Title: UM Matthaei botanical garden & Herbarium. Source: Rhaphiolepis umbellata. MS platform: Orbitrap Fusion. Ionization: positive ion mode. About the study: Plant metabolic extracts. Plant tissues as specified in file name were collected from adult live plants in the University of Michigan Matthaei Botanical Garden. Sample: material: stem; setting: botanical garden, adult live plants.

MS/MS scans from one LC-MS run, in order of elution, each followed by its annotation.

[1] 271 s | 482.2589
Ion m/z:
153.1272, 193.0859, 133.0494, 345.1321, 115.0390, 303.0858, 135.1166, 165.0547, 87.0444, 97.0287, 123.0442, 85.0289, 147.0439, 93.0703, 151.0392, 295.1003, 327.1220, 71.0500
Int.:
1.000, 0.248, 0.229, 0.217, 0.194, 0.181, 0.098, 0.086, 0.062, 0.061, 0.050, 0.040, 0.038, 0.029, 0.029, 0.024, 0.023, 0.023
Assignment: C21H40NO11+; most likely C21H36O11 as [M+NH4]+. No structure assigned. Estimated probability 0.98.
Peak formulas, by exact mass: 193.0859 C11H13O3+ | 165.0547 C9H9O3+ | 153.1272 C10H17O+ | 135.1166 C10H15+ | 133.0494 C5H9O4+ | 123.0442 C7H7O2+ | 115.0390 C5H7O3+ | 97.0287 C5H5O2+ | 87.0444 C4H7O2+ | 85.0289 C4H5O2+

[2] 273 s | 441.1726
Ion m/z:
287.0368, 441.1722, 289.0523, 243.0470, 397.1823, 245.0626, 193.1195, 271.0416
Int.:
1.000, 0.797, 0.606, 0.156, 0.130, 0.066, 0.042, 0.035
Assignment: C19H30NaO10+; most likely C19H30O10 as [M+Na]+. No structure assigned. Estimated probability 0.99.
Peak formulas, by exact mass: 441.1722 C19H30NaO10+ (precursor) | 397.1823 C18H30NaO8+ (CO2 lost) | 289.0523 C9H14NaO9+ (C10H16O lost) | 287.0368 C9H12NaO9+ (C10H18O lost) | 245.0626 C8H14NaO7+ (C11H16O3 lost) | 243.0470 C8H12NaO7+ (C11H18O3 lost) | 193.1195 C10H18NaO2+

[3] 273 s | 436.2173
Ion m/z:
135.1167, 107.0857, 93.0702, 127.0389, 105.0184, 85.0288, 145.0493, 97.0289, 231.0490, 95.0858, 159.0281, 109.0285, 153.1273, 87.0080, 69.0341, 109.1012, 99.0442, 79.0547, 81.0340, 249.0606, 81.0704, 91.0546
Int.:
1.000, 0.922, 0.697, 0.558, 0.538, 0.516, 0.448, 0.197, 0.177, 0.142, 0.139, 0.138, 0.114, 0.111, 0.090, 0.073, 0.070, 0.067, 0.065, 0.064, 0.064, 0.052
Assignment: C19H34NO10+; most likely C19H30O10 as [M+NH4]+. No structure assigned. Estimated probability 0.99.
Peak formulas, by exact mass: 249.0606 C9H13O8+ (C10H21NO2 lost) | 231.0490 C9H11O7+ | 159.0281 C6H7O5+ | 153.1273 C10H17O+ | 145.0493 C6H9O4+ | 135.1167 C10H15+ | 127.0389 C6H7O3+ | 109.1012 C8H13+ | 109.0285 C6H5O2+ | 107.0857 C8H11+ | 105.0184 C3H5O4+ | 99.0442 C5H7O2+ | 97.0289 C5H5O2+ | 95.0858 C7H11+ | 93.0702 C7H9+ | 91.0546 C7H7+ | 87.0080 C3H3O3+ | 85.0288 C4H5O2+ | 81.0704 C6H9+ | 81.0340 C5H5O+ | 79.0547 C6H7+ | 69.0341 C4H5O+
Candidates for C19H30O10 [M+NH4]+, with the chance of each: CC(C)C1=CC(OC2OC(COC(=O)CC(=O)O)C(O)C(O)C2O)C(C)(O)CC1 (11%) | CC(C)C1=C(OC2OC(COC(=O)CC(=O)O)C(O)C(O)C2O)CC(C)(O)CC1 (4%) | none of these (85%)

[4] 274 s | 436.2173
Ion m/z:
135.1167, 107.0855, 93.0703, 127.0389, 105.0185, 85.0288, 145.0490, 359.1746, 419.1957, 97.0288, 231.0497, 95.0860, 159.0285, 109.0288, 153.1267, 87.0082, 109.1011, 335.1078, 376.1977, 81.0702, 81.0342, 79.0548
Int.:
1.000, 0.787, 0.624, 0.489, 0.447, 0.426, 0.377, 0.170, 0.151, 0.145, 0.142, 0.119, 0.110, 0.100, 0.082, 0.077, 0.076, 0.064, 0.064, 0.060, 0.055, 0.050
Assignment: C19H34NO10+; most likely C19H30O10 as [M+NH4]+. No structure assigned. Estimated probability 0.99.
Peak formulas, by exact mass: 231.0497 C9H11O7+ | 159.0285 C6H7O5+ | 153.1267 C10H17O+ | 145.0490 C6H9O4+ | 135.1167 C10H15+ | 127.0389 C6H7O3+ | 109.1011 C8H13+ | 109.0288 C6H5O2+ | 107.0855 C8H11+ | 105.0185 C3H5O4+ | 97.0288 C5H5O2+ | 95.0860 C7H11+ | 93.0703 C7H9+ | 87.0082 C3H3O3+ | 85.0288 C4H5O2+ | 81.0702 C6H9+ | 81.0342 C5H5O+ | 79.0548 C6H7+
Candidates for C19H30O10 [M+NH4]+, with the chance of each: CC(C)C1=CC(OC2OC(COC(=O)CC(=O)O)C(O)C(O)C2O)C(C)(O)CC1 (11%) | CC(C)C1=C(OC2OC(COC(=O)CC(=O)O)C(O)C(O)C2O)CC(C)(O)CC1 (4%) | none of these (85%)

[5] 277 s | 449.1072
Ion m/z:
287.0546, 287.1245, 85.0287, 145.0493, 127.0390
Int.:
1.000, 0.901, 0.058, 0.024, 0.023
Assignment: Ion formula C21H21O11+; adduct and structure open. Class: Flavonoids. Estimated probability 0.97.
Peak formulas, by exact mass: 287.0546 C15H11O6+ (C6H10O5 lost) | 85.0287 C4H5O2+

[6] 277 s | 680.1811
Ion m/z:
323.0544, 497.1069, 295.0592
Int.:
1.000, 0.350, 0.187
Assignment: The ion is best explained as C30H34NO17+.
Peak formulas, by exact mass: 497.1069 C25H21O11+ (C5H13NO6 lost) | 323.0544 C18H11O6+ | 295.0592 C17H11O5+

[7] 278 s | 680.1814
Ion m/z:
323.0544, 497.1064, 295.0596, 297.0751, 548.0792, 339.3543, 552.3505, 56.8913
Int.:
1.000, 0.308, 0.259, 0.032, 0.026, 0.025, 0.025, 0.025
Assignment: Precursor ion composition C30H34NO17+; no structure assigned.
Peak formulas, by exact mass: 497.1064 C25H21O11+ (C5H13NO6 lost) | 323.0544 C18H11O6+ | 295.0596 C17H11O5+

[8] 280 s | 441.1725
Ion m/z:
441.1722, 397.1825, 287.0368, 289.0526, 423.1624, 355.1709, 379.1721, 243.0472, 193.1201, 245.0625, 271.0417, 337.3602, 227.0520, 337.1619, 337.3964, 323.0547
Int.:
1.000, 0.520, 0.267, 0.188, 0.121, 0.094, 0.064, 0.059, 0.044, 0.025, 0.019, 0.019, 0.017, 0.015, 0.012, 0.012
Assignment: C19H30NaO10+; most likely C19H30O10 as [M+Na]+. No structure assigned. Estimated probability 0.98.
Peak formulas, by exact mass: 441.1722 C19H30NaO10+ (precursor) | 423.1624 C19H28NaO9+ (H2O lost) | 397.1825 C18H30NaO8+ (CO2 lost) | 379.1721 C18H28NaO7+ (CH2O3 lost) | 289.0526 C9H14NaO9+ (C10H16O lost) | 287.0368 C9H12NaO9+ (C10H18O lost) | 245.0625 C8H14NaO7+ (C11H16O3 lost) | 243.0472 C8H12NaO7+ (C11H18O3 lost) | 193.1201 C10H18NaO2+
Candidates for C19H30O10 [M+Na]+, with the chance of each: CC(C)C1=CC(OC2OC(COC(=O)CC(=O)O)C(O)C(O)C2O)C(C)(O)CC1 (12%) | C=CC(C)(O)CCC=C(C)COC1OC(COC(=O)CC(=O)O)C(O)C(O)C1O (in silico) (8%) | none of these (80%)

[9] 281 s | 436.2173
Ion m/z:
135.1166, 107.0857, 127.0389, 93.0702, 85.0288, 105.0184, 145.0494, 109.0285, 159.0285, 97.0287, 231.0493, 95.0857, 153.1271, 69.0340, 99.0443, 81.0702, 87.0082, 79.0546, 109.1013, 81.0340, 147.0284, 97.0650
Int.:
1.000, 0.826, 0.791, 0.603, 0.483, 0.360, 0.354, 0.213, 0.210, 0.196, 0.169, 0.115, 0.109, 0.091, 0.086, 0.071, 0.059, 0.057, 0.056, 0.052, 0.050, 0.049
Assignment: C19H34NO10+; most likely C19H30O10 as [M+NH4]+. No structure assigned. Estimated probability 0.99.
Peak formulas, by exact mass: 231.0493 C9H11O7+ | 159.0285 C6H7O5+ | 153.1271 C10H17O+ | 147.0284 C5H7O5+ | 145.0494 C6H9O4+ | 135.1166 C10H15+ | 127.0389 C6H7O3+ | 109.1013 C8H13+ | 109.0285 C6H5O2+ | 107.0857 C8H11+ | 105.0184 C3H5O4+ | 99.0443 C5H7O2+ | 97.0650 C6H9O+ | 97.0287 C5H5O2+ | 95.0857 C7H11+ | 93.0702 C7H9+ | 87.0082 C3H3O3+ | 85.0288 C4H5O2+ | 81.0702 C6H9+ | 81.0340 C5H5O+ | 79.0546 C6H7+ | 69.0340 C4H5O+
Candidates for C19H30O10 [M+NH4]+, with the chance of each: CC(C)C1=CC(OC2OC(COC(=O)CC(=O)O)C(O)C(O)C2O)C(C)(O)CC1 (11%) | CC(C)C1=C(OC2OC(COC(=O)CC(=O)O)C(O)C(O)C2O)CC(C)(O)CC1 (4%) | none of these (85%)

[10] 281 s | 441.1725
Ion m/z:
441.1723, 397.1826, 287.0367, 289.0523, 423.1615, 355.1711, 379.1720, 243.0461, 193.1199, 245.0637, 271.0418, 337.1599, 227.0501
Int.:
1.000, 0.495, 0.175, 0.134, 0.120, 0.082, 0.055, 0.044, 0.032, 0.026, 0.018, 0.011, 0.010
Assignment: C19H30NaO10+; most likely C19H30O10 as [M+Na]+. No structure assigned. Estimated probability 0.99.
Peak formulas, by exact mass: 441.1723 C19H30NaO10+ (precursor) | 423.1615 C19H28NaO9+ (H2O lost) | 397.1826 C18H30NaO8+ (CO2 lost) | 379.1720 C18H28NaO7+ (CH2O3 lost) | 289.0523 C9H14NaO9+ (C10H16O lost) | 287.0367 C9H12NaO9+ (C10H18O lost) | 245.0637 C8H14NaO7+ (C11H16O3 lost) | 193.1199 C10H18NaO2+
Candidates for C19H30O10 [M+Na]+, with the chance of each: CC(C)C1=CC(OC2OC(COC(=O)CC(=O)O)C(O)C(O)C2O)C(C)(O)CC1 (12%) | C=CC(C)(O)CCC=C(C)COC1OC(COC(=O)CC(=O)O)C(O)C(O)C1O (in silico) (8%) | none of these (80%)

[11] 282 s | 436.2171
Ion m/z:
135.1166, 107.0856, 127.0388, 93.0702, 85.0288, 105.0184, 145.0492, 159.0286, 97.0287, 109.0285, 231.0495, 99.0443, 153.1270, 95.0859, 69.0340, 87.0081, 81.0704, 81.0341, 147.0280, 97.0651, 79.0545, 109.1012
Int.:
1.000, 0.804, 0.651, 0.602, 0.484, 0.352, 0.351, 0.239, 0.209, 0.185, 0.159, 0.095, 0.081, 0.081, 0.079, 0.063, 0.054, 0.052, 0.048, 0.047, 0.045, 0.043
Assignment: C19H34NO10+; most likely C19H30O10 as [M+NH4]+. No structure assigned. Estimated probability 0.99.
Peak formulas, by exact mass: 231.0495 C9H11O7+ | 159.0286 C6H7O5+ | 153.1270 C10H17O+ | 147.0280 C5H7O5+ | 145.0492 C6H9O4+ | 135.1166 C10H15+ | 127.0388 C6H7O3+ | 109.1012 C8H13+ | 109.0285 C6H5O2+ | 107.0856 C8H11+ | 105.0184 C3H5O4+ | 99.0443 C5H7O2+ | 97.0651 C6H9O+ | 97.0287 C5H5O2+ | 95.0859 C7H11+ | 93.0702 C7H9+ | 87.0081 C3H3O3+ | 85.0288 C4H5O2+ | 81.0704 C6H9+ | 81.0341 C5H5O+ | 79.0545 C6H7+ | 69.0340 C4H5O+
Candidates for C19H30O10 [M+NH4]+, with the chance of each: CC(C)C1=CC(OC2OC(COC(=O)CC(=O)O)C(O)C(O)C2O)C(C)(O)CC1 (11%) | CC(C)C1=C(OC2OC(COC(=O)CC(=O)O)C(O)C(O)C2O)CC(C)(O)CC1 (4%) | none of these (85%)

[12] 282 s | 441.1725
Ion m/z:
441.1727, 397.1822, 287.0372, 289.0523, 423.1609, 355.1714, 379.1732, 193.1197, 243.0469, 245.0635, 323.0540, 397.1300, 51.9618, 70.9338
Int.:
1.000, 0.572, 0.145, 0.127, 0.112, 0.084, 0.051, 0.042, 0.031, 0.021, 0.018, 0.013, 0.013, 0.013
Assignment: C19H30NaO10+; most likely C19H30O10 as [M+Na]+. No structure assigned. Estimated probability 0.99.
Peak formulas, by exact mass: 441.1727 C19H30NaO10+ (precursor) | 423.1609 C19H28NaO9+ (H2O lost) | 397.1822 C18H30NaO8+ (CO2 lost) | 379.1732 C18H28NaO7+ (CH2O3 lost) | 355.1714 C16H28NaO7+ (C3H2O3 lost) | 289.0523 C9H14NaO9+ (C10H16O lost) | 287.0372 C9H12NaO9+ (C10H18O lost) | 243.0469 C8H12NaO7+ (C11H18O3 lost) | 193.1197 C10H18NaO2+
Candidates for C19H30O10 [M+Na]+, with the chance of each: CC(C)C1=CC(OC2OC(COC(=O)CC(=O)O)C(O)C(O)C2O)C(C)(O)CC1 (12%) | C=CC(C)(O)CCC=C(C)COC1OC(COC(=O)CC(=O)O)C(O)C(O)C1O (in silico) (8%) | none of these (80%)
